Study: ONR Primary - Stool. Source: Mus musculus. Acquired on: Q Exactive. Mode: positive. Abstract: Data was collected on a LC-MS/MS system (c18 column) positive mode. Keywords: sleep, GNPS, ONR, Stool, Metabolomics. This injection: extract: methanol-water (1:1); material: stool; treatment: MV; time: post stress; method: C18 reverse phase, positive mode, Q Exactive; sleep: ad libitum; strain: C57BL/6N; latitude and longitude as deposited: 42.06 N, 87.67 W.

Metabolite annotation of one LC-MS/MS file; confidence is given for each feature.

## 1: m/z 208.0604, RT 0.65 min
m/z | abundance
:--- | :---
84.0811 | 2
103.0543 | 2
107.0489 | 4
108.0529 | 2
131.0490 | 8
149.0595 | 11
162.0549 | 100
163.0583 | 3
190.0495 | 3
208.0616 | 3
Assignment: Likely formula C10H9NO4 ([M+H]+, ion C10H10NO4+). Confidence 0.89.

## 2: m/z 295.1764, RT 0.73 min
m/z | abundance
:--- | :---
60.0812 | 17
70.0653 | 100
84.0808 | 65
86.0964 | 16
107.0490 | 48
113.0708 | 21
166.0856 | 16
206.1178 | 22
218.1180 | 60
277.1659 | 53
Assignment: Unknown.

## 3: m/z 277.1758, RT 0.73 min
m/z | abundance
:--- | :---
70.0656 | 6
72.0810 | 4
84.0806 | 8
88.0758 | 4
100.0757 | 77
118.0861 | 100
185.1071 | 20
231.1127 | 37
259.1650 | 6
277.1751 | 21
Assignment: Likely formula C12H24N2O5 ([M+H]+, ion C12H25N2O5+). Likely class: Carboxylic acids and derivatives. Confidence 0.96.

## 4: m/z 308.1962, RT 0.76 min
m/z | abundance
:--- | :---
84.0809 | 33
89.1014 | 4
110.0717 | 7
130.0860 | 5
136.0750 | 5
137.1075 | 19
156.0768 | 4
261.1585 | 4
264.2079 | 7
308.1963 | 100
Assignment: Ion formula C16H26N3O3+; adduct and structure open. Confidence 0.98.

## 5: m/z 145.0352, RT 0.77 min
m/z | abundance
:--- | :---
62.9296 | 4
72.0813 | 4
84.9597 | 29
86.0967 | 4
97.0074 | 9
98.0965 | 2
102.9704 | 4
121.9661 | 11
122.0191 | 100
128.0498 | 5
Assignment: Not annotated.

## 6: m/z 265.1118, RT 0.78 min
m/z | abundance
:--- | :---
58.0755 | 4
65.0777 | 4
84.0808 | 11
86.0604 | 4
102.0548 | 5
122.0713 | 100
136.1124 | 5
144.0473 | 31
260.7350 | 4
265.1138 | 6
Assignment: Ion formula C12H17N4OS+; adduct and structure open. Likely class: Diazines. Confidence 0.99.

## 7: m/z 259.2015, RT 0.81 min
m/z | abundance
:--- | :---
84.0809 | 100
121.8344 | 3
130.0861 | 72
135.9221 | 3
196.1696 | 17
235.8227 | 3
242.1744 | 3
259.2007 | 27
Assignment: Likely formula C13H26N2O3 ([M+H]+, ion C13H27N2O3+). Confidence 0.98.

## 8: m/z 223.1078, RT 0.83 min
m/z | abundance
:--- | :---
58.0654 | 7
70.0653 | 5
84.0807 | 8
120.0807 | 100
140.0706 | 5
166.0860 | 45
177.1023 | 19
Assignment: Glycyl-phenylalanine, NCC(=O)NC(Cc1ccccc1)C(=O)O or a close isomer (C11H14N2O3, [M+H]+). Likely class: Carboxylic acids and derivatives. Confidence 0.93.
Ranked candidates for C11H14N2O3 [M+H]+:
Glycyl-phenylalanine, NCC(=O)NC(Cc1ccccc1)C(=O)O, p=0.93
none of these, p=0.07
